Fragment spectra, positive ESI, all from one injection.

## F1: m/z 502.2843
86.0957 (5, C5H12N+), 126.0226 (22, C2H8NO3S+), 159.1172 (4, C12H15+), 161.1352 (5, C9H21S+), 173.1304 (12), 199.1511 (6), 201.1261 (10, C14H17O+), 229.1570 (5, C16H21O+), 281.2293 (9, C18H33S+), 299.2411 (6), 323.2408 (12), 341.2485 (7), 448.2536 (17, C25H38NO4S+ (loss of 3 H2O)), 449.2603 (6, C22H41O7S+ (loss of C3H3N)), 466.2640 (100, C25H40NO5S+ (loss of 2 H2O)), 467.2674 (20), 484.2743 (19, C25H42NO6S+ (loss of H2O)), 485.2754 (6), 502.2806 (6, C25H44NO7S+ precursor)
What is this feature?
Ion C25H44NO7S+, likely [M+H]+ of C25H43NO7S; structure open. RT 3.5 min.
Candidates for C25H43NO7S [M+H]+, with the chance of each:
- CC(CC(=O)NCCS(=O)(=O)O)C1CCC2C3C(O)C(O)C4CC(O)CCC4(C)C3CCC12C (in silico), p=14%
- CC(CC(=O)NCCS(=O)(=O)O)C1CCC2C3C(O)CC4CC(O)CCC4(C)C3CC(O)C12C, p=6%
- other, p=80%

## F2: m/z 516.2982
86.0954 (14, C5H12N+), 120.0794 (19, C8H10N+), 126.0230 (34, C2H8NO3S+), 159.1173 (12, C12H15+), 171.1500 (16), 185.1346 (9), 199.1477 (20, C15H19+), 208.0660 (15, C7H14NO4S+), 215.1463 (8), 217.1347 (8), 227.1466 (9, C13H23OS+), 239.1751 (8), 245.1159 (71, C15H17O3+), 335.2401 (11), 337.2531 (31), 342.1839 (8), 414.2211 (14), 414.7207 (11), 460.2496 (12), 462.2661 (100, C26H40NO4S+ (loss of 3 H2O)), 463.2710 (25), 478.2627 (18), 480.2769 (59, C26H42NO5S+ (loss of 2 H2O)), 481.2831 (14), 496.2728 (11), 498.2843 (13, C26H44NO6S+ (loss of H2O)), 514.2846 (11), 516.3008 (11, C26H46NO7S+ precursor)
What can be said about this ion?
Ion C26H46NO7S+, likely [M+H]+ of C26H45NO7S; structure open. RT 3.8 min.

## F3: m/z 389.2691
119.0840 (8), 147.1181 (8, C11H15+), 157.1026 (19, C12H13+), 159.1215 (14), 169.1044 (8), 171.1177 (11, C13H15+), 183.1191 (10, C14H15+), 185.1348 (16, C14H17+), 197.1324 (8, C15H17+ (loss of C9H20O4)), 199.1509 (9, C15H19+ (loss of C9H18O4)), 201.1652 (7, C15H21+ (loss of C9H16O4)), 211.1504 (7, C16H19+ (loss of C8H18O4)), 223.1540 (8), 225.1662 (7, C17H21+ (loss of C7H16O4)), 240.1890 (7), 252.1876 (10), 253.1907 (11), 271.2072 (12, C19H27O+ (loss of C5H10O3)), 297.1862 (7), 335.2372 (14, C24H31O+ (loss of 3 H2O)), 341.2470 (8, C23H33O2+ (loss of CH4O2)), 353.2494 (78, C24H33O2+ (loss of 2 H2O)), 354.2542 (31), 369.2444 (15), 371.2571 (100, C24H35O3+ (loss of H2O)), 372.2596 (29), 387.2565 (11), 389.2697 (36, C24H37O4+ precursor)
Identity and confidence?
The ion is C24H37O4+. RT 4.3 min.

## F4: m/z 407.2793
121.1024 (6, C9H13+), 145.1015 (15, C11H13+), 155.0882 (6), 157.1025 (8, C12H13+), 159.1160 (10, C12H15+), 169.1033 (9, C13H13+), 183.1195 (8, C14H15+), 185.1355 (10), 194.1138 (5), 197.1357 (9), 209.1309 (6, C16H17+ (loss of C8H22O5)), 211.1479 (18, C16H19+ (loss of C8H20O5)), 252.1885 (11), 253.1666 (8), 253.1948 (8), 255.1763 (9), 259.1753 (8), 270.1998 (7), 335.2381 (13, C24H31O+ (loss of H8O4)), 353.2476 (63, C24H33O2+ (loss of 3 H2O)), 354.2528 (12), 369.2465 (12), 371.2591 (100, C24H35O3+ (loss of 2 H2O)), 372.2588 (11), 388.2843 (7), 389.2691 (18, C24H37O4+ (loss of H2O)), 405.2590 (7), 407.2827 (12, C24H39O5+ precursor)
What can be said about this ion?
The ion is C24H39O5+. Class: Steroids and steroid derivatives. RT 4.3 min.

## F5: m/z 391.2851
133.1024 (8, C10H13+), 135.1162 (11, C10H15+), 145.1022 (6, C11H13+), 147.1179 (6, C11H15+), 157.1018 (7, C12H13+), 159.1171 (7, C12H15+), 161.1335 (10, C12H17+), 185.1374 (6), 193.1197 (6), 211.1528 (6), 213.1651 (6, C16H21+ (loss of C8H18O4)), 245.1533 (7, C16H21O2+ (loss of C8H18O2)), 259.1723 (8, C17H23O2+ (loss of C7H16O2)), 273.1872 (6, C18H25O2+ (loss of C6H14O2)), 309.2602 (6, C23H33+ (loss of CH6O4)), 319.2409 (8, C24H31+ (loss of H8O4)), 335.2296 (6), 337.2524 (20, C24H33O+ (loss of 3 H2O)), 338.2549 (7), 353.2499 (17), 355.2663 (100, C24H35O2+ (loss of 2 H2O)), 356.2697 (20), 371.2579 (20), 372.2680 (6), 373.2754 (48, C24H37O3+ (loss of H2O)), 374.2768 (10), 389.2717 (18), 391.2867 (14, C24H39O4+ precursor)
Best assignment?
The ion is C24H39O4+. RT 4.9 min.

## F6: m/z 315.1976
95.0846 (22, C7H11+), 135.0800 (12, C9H11O+ (loss of C11H16O2)), 161.1330 (11, C12H17+ (loss of C8H10O3)), 163.0727 (13), 165.0722 (31, C13H9+ (loss of C7H18O3)), 169.1033 (26, C13H13+ (loss of C7H14O3)), 181.1043 (27), 183.1208 (28), 189.1222 (23), 190.1325 (15), 195.1180 (16, C15H15+ (loss of C5H12O3)), 196.1240 (17), 198.1463 (12), 213.1309 (32), 222.1473 (19), 223.1424 (13), 240.1287 (13), 251.1818 (83, C19H23+ (loss of CH2O2 + H2O)), 269.1560 (14, C18H21O2+ (loss of C2H6O)), 269.1927 (100, C19H25O+ (loss of CH2O2)), 270.1958 (55), 279.1595 (14), 282.2444 (13), 294.1109 (14), 297.1859 (43, C20H25O2+ (loss of H2O)), 299.2544 (21), 313.1724 (14), 315.1977 (84, C20H27O3+ precursor)
What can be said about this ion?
The ion is C20H27O3+. RT 5.0 min.

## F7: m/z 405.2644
133.1017 (9, C10H13+), 145.1014 (9, C11H13+), 157.1014 (7, C12H13+), 163.1142 (9, C11H15O+), 169.1002 (6, C13H13+), 175.1119 (7, C12H15O+), 181.1042 (7), 185.1349 (7, C14H17+), 211.1466 (7, C16H19+ (loss of C8H18O5)), 221.1351 (9, C17H17+ (loss of C7H20O5)), 227.1128 (7), 227.1458 (8, C16H19O+ (loss of C8H18O4)), 241.1597 (14, C17H21O+ (loss of C7H16O4)), 253.1627 (7), 305.2254 (7, C23H29+ (loss of CH8O5)), 333.2216 (14, C24H29O+ (loss of H8O4)), 343.2198 (6), 351.2352 (57, C24H31O2+ (loss of 3 H2O)), 352.2398 (11), 353.2480 (15), 369.2438 (70, C24H33O3+ (loss of 2 H2O)), 370.2472 (17), 371.2581 (20), 387.2542 (100, C24H35O4+ (loss of H2O)), 388.2581 (33), 389.2692 (20), 390.2740 (7), 405.2636 (78, C24H37O5+ precursor)
What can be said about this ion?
The ion is C24H37O5+. RT 5.0 min.

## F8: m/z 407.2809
131.0859 (10, C10H11+), 135.1165 (8, C10H15+), 143.0857 (17, C11H11+), 145.1018 (7, C11H13+), 147.1185 (13, C11H15+), 157.1034 (11, C12H13+), 159.1181 (17, C12H15+), 185.1325 (13, C14H17+), 199.1522 (13), 245.1578 (8), 247.1660 (7), 333.2151 (11), 335.2365 (16, C24H31O+ (loss of H8O4)), 353.2500 (85, C24H33O2+ (loss of 3 H2O)), 354.2525 (21), 354.2744 (20), 355.2652 (21), 356.2731 (8), 369.2464 (21), 371.2587 (100, C24H35O3+ (loss of 2 H2O)), 372.2673 (13), 373.2785 (16), 387.2594 (22), 388.2587 (8), 389.2701 (34, C24H37O4+ (loss of H2O)), 390.2757 (13), 405.2616 (8), 407.2836 (13, C24H39O5+ precursor)
What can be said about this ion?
The ion is C24H39O5+. Class: Steroids and steroid derivatives. RT 5.2 min.

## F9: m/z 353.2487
121.1017 (6, C9H13+), 143.0860 (16, C11H11+), 145.1017 (6, C11H13+), 157.1025 (7, C12H13+ (loss of C12H20O2)), 169.1019 (11, C13H13+ (loss of C11H20O2)), 170.1090 (6), 171.1175 (5, C13H15+ (loss of C11H18O2)), 183.1177 (10, C14H15+ (loss of C10H18O2)), 185.1328 (11, C14H17+ (loss of C10H16O2)), 196.1247 (7), 197.1351 (5, C15H17+ (loss of C9H16O2)), 199.1484 (7, C15H19+ (loss of C9H14O2)), 209.1333 (9, C16H17+ (loss of C8H16O2)), 223.1493 (4, C17H19+ (loss of C7H14O2)), 225.1654 (11, C17H21+ (loss of C7H12O2)), 227.1453 (9, C16H19O+ (loss of C8H14O)), 235.1487 (13, C18H19+ (loss of C6H14O2)), 245.1551 (28, C16H21O2+ (loss of C8H12)), 246.1587 (4), 253.1586 (14, C18H21O+ (loss of C6H12O)), 271.1704 (24, C18H23O2+ (loss of C6H10)), 285.1859 (7, C19H25O2+ (loss of C5H8)), 297.1866 (15, C20H25O2+ (loss of C4H8)), 311.2032 (4, C21H27O2+ (loss of C3H6)), 317.2279 (14, C24H29+ (loss of 2 H2O)), 335.2394 (26, C24H31O+ (loss of H2O)), 336.2428 (6), 353.2480 (100, C24H33O2+ precursor)
What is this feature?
The ion is C24H33O2+. RT 5.3 min.

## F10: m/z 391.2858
105.0697 (5, C8H9+), 119.0851 (5, C9H11+), 131.0869 (7, C10H11+), 133.1018 (13, C10H13+), 135.1181 (7, C10H15+), 145.1024 (9, C11H13+), 147.1178 (10, C11H15+), 159.1180 (34, C12H15+), 161.1334 (11, C12H17+), 173.1341 (8, C13H17+), 177.1284 (6, C12H17O+), 185.1344 (5, C14H17+), 187.1498 (5, C14H19+), 193.1226 (6, C12H17O2+ (loss of C12H22O2)), 195.1396 (6, C12H19O2+ (loss of C12H20O2)), 199.1504 (10, C15H19+ (loss of C9H20O4)), 213.1649 (9, C16H21+ (loss of C8H18O4)), 319.2436 (5, C24H31+ (loss of H8O4)), 337.2539 (18, C24H33O+ (loss of 3 H2O)), 353.2465 (12), 355.2648 (100, C24H35O2+ (loss of 2 H2O)), 356.2688 (24), 371.2588 (12), 372.2634 (4), 373.2752 (83, C24H37O3+ (loss of H2O)), 374.2787 (19), 389.2701 (9), 391.2856 (52, C24H39O4+ precursor)
Annotation?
The ion is C24H39O4+. RT 5.4 min.

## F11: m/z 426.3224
213.1662 (5, C16H21+), 245.1547 (4), 337.2525 (5, C24H33O+ (loss of H11NO4)), 355.2644 (100, C24H35O2+ (loss of H9NO3)), 356.2681 (19), 373.2753 (55, C24H37O3+ (loss of 2 H2O + NH3)), 374.2786 (8), 391.2832 (7, C24H39O4+ (loss of H2O + NH3)), 411.2232 (4), 426.3215 (18, C24H44NO5+ precursor)
Best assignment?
Putatively cholic acid (C24H40O5, [M+NH4]+): CC(CCC(=O)O)C1CCC2C3C(O)CC4CC(O)CCC4(C)C3CC(O)C12C. RT 5.7 min.

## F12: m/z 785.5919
161.1336 (5, C12H17+), 357.2797 (100, C24H37O2+), 358.2835 (27), 359.2870 (4), 375.2903 (11, C24H39O3+)
What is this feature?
The ion is C48H81O8+. RT 5.9 min.
Candidates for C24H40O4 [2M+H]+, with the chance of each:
- ChenoDeoxyCholic acid, CC(CCC(=O)O)C1CCC2C3C(O)CC4CC(O)CCC4(C)C3CCC12C, p=30%
- Hyodeoxycholic acid, CC(CCC(=O)O)C1CCC2C3CC(O)C4CC(O)CCC4(C)C3CCC12C, p=6%
- other, p=64%

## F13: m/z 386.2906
81.0692 (2, C6H9+), 83.0848 (3, C6H11+), 85.0283 (5, C4H5O2+), 95.0870 (5, C7H11+), 109.1016 (10, C8H13+), 123.1173 (4, C9H15+), 131.0883 (2), 144.1042 (4, C7H14NO2+), 145.0494 (2, C6H9O4+), 149.0943 (2), 165.1670 (6), 166.1682 (2), 173.0974 (1, C12H13O+), 173.1335 (2, C13H17+), 183.1181 (2, C14H15+), 183.1769 (10, C12H23O+), 210.1394 (2), 229.1591 (2), 309.2071 (2, C18H29O4+ (loss of C3H11NO)), 311.2018 (6), 333.2167 (2), 353.2483 (4), 368.2446 (2), 369.2406 (6), 370.2422 (4), 371.2600 (5), 384.2763 (3), 386.2908 (100, C21H40NO5+ precursor)
Annotation?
CAR 14:1;O, C21H39NO5, [M+H]+; acylcarnitine by its class-specific fragments. RT 5.9 min.

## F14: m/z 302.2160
81.0704 (24, C6H9+), 95.0853 (49, C7H11+), 107.0854 (13, C8H11+ (loss of C8H21NO2S)), 119.0871 (11, C9H11+ (loss of C7H21NO2S)), 120.0883 (9), 135.1199 (11), 147.1187 (15, C11H15+ (loss of C5H17NO2S)), 163.0694 (11), 163.1478 (21, C12H19+ (loss of C4H13NO2S)), 165.1664 (85), 166.1674 (10), 189.1650 (61, C14H21+ (loss of C2H11NO2S)), 200.1511 (9), 207.1760 (60, C14H23O+ (loss of C2H9NOS)), 208.1771 (18), 225.1330 (12, C13H21OS+ (loss of C3H11NO)), 225.1835 (11, C14H25O2+ (loss of C2H7NS)), 227.1574 (9), 246.1540 (21, C12H24NO2S+ (loss of C4H8)), 258.0449 (13), 280.1610 (11), 284.1686 (11), 285.1901 (100, C16H29O2S+ (loss of NH3)), 286.1909 (22), 299.1946 (10), 300.2012 (24), 300.6917 (11), 302.2187 (91, C16H32NO2S+ precursor)
Best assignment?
The ion is C16H32NO2S+. RT 6.0 min.

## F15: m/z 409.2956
107.0849 (10, C8H11+), 109.1071 (8), 123.1143 (9), 141.0959 (9), 147.1167 (18, C11H15+), 148.1173 (9), 161.1325 (15, C12H17+), 164.1152 (8), 173.1338 (9, C13H17+), 189.1712 (12), 199.1533 (9), 227.1894 (14), 271.1738 (9), 330.2447 (8), 337.2110 (9), 354.2586 (10), 355.2653 (100, C24H35O2+ (loss of 3 H2O)), 356.2646 (33), 357.2833 (11), 371.2521 (41), 372.2635 (12), 373.2740 (26, C24H37O3+ (loss of 2 H2O)), 375.2923 (9), 389.2667 (19), 390.2758 (13), 391.2852 (29, C24H39O4+ (loss of H2O)), 407.2429 (11), 407.3008 (8)
Annotation?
The ion is C24H41O5+. RT 6.0 min.
Candidates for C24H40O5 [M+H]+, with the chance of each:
- Muricholic acid, CC(CCC(=O)O)C1CCC2C3C(O)C(O)C4CC(O)CCC4(C)C3CCC12C, p=7%
- cholic acid, CC(CCC(=O)O)C1CCC2C3C(O)CC4CC(O)CCC4(C)C3CC(O)C12C, p=4%
- other, p=89%

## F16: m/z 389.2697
119.0849 (7, C9H11+), 121.1015 (9, C9H13+), 133.1015 (8, C10H13+), 143.0859 (9, C11H11+), 145.0992 (7), 147.1192 (8, C11H15+), 159.1160 (11, C12H15+), 161.1323 (8, C12H17+), 177.1283 (5, C12H17O+), 197.1308 (11, C15H17+ (loss of C9H20O4)), 199.1520 (8), 213.1694 (6), 223.1513 (7), 227.1456 (6, C16H19O+ (loss of C8H18O3)), 283.2058 (6, C20H27O+ (loss of C4H10O3)), 317.2303 (5, C24H29+ (loss of H8O4)), 335.2387 (34, C24H31O+ (loss of 3 H2O)), 336.2481 (12), 337.2563 (8), 353.2491 (100, C24H33O2+ (loss of 2 H2O)), 354.2521 (13), 355.2641 (52), 356.2706 (9), 371.2583 (86, C24H35O3+ (loss of H2O)), 372.2629 (23), 373.2752 (42), 374.2767 (9), 389.2696 (48, C24H37O4+ precursor)
Best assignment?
The ion is C24H37O4+. RT 6.1 min.

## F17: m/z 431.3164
121.0997 (9, C9H13+), 133.0640 (22, C9H9O+), 145.0980 (8), 159.1204 (12), 185.1370 (6), 187.1491 (8, C14H19+), 213.1658 (7, C16H21+), 215.1808 (9, C16H23+), 231.1628 (6), 241.1936 (13, C18H25+ (loss of C9H18O4)), 253.1895 (11), 253.2153 (7, C16H29O2+ (loss of C11H14O2)), 254.2070 (7), 255.2073 (7), 259.2076 (7, C18H27O+ (loss of C9H16O3)), 297.1341 (8), 298.1347 (7), 355.2530 (7), 367.2978 (10, C26H39O+ (loss of CH2O2 + H2O)), 389.2799 (13), 411.2832 (7), 413.3059 (100, C27H41O3+ (loss of H2O)), 414.3127 (23), 415.3212 (21), 429.2624 (26), 429.3025 (7), 429.3690 (14), 431.3178 (60, C27H43O4+ precursor)
Annotation?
The ion is C27H43O4+. RT 6.2 min.

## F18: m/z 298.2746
83.0832 (5), 111.1178 (5, C8H15+ (loss of C10H21NO2)), 113.0928 (6), 119.0855 (10, C9H11+ (loss of C9H25NO2)), 123.1116 (4), 130.1203 (5), 144.9795 (6), 147.0744 (9), 148.1199 (4), 161.1259 (4), 168.1141 (5), 192.0814 (5), 197.1091 (6), 234.1036 (6), 245.1541 (5), 250.2543 (7, C17H32N+ (loss of CH4O2)), 251.0970 (6), 257.1089 (5), 260.1299 (10), 264.1635 (5), 270.2072 (5), 275.1666 (5), 280.2662 (100, C18H34NO+ (loss of H2O)), 281.2398 (7), 281.2665 (12), 283.0156 (4), 283.2048 (4), 284.1763 (6)
What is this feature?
The ion is C18H36NO2+. RT 6.5 min.

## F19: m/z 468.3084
86.0963 (5, C5H12N+), 104.1065 (21, C5H14NO+), 125.0004 (6, C2H6O4P+), 184.0750 (70), 185.0784 (5), 285.2424 (4, C17H33O3+ (loss of C5H14NO4P)), 450.2992 (5, C22H45NO6P+ (loss of H2O)), 468.3093 (100, C22H47NO7P+ precursor)
Which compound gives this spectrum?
[M+H]+ of LPC 14:0, C22H46NO7P (rule-based lipid annotation). RT 6.7 min.

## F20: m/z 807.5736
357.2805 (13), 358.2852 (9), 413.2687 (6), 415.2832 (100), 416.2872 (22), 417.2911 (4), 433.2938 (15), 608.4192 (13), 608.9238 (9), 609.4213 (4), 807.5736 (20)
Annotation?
The ion is C48H80NaO8+. RT 6.9 min.

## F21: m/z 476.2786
123.1186 (8, C9H15+), 163.1490 (10, C12H19+), 196.0944 (4), 205.1648 (6), 243.0789 (5), 264.1756 (6, C12H27NO3P+), 299.2485 (6), 301.2192 (4, C20H29O2+ (loss of C3H14NO5P)), 304.2661 (7, C20H34NO+ (loss of C3H9O6P)), 331.2721 (5), 335.2583 (75, C21H35O3+ (loss of C2H8NO4P)), 336.2635 (11), 348.2137 (5), 413.2328 (15), 415.2812 (5), 424.8980 (5), 431.2463 (11), 432.2498 (10, C21H39NO6P+ (loss of C2H4O)), 439.2394 (6), 449.2565 (25), 457.2826 (5), 457.3287 (8), 458.2703 (28, C23H41NO6P+ (loss of H2O)), 459.2740 (5), 467.2674 (14), 473.3030 (6), 474.2996 (8), 476.2751 (100, C23H43NO7P+ precursor)
Which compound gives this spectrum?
Fragments are those of a lysophosphatidylethanolamine. Mass fits LPE 18:3, C23H42NO7P, as [M+H]+. RT 6.9 min.

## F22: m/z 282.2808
81.0707 (2, C6H9+), 83.0848 (3, C6H11+ (loss of C12H25NO)), 95.0853 (3, C7H11+ (loss of C11H25NO)), 97.1001 (2, C7H13+ (loss of C11H23NO)), 100.0799 (2), 105.8856 (1), 109.1036 (1), 111.1189 (3, C8H15+ (loss of C10H21NO)), 130.9994 (1), 133.0383 (1), 135.1176 (2, C10H15+ (loss of C8H21NO)), 168.1787 (1), 169.1292 (1), 198.2168 (1), 219.0639 (1), 241.1304 (1), 242.1545 (1), 248.1006 (1), 251.0966 (1), 252.2686 (14, C17H34N+ (loss of CH2O)), 253.2744 (2), 261.1415 (2), 264.2706 (8, C18H34N+ (loss of H2O)), 265.2486 (1), 265.2780 (2), 272.1244 (1), 275.1614 (1), 282.2797 (100, C18H36NO+ precursor)
Annotation?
The ion is C18H36NO+. RT 7.0 min.

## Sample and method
Organism or sample type: Mus musculus
MS platform: maXis
Run details: time: 11 months; antibiotics: none; strain: C57Bl/6; material: feces; health: SI, NASH, obese; treatment: high-fat diet; extract: ethanol-water (9:1); method: reverse phase C18, ESI positive, maXis Impact HD
Study: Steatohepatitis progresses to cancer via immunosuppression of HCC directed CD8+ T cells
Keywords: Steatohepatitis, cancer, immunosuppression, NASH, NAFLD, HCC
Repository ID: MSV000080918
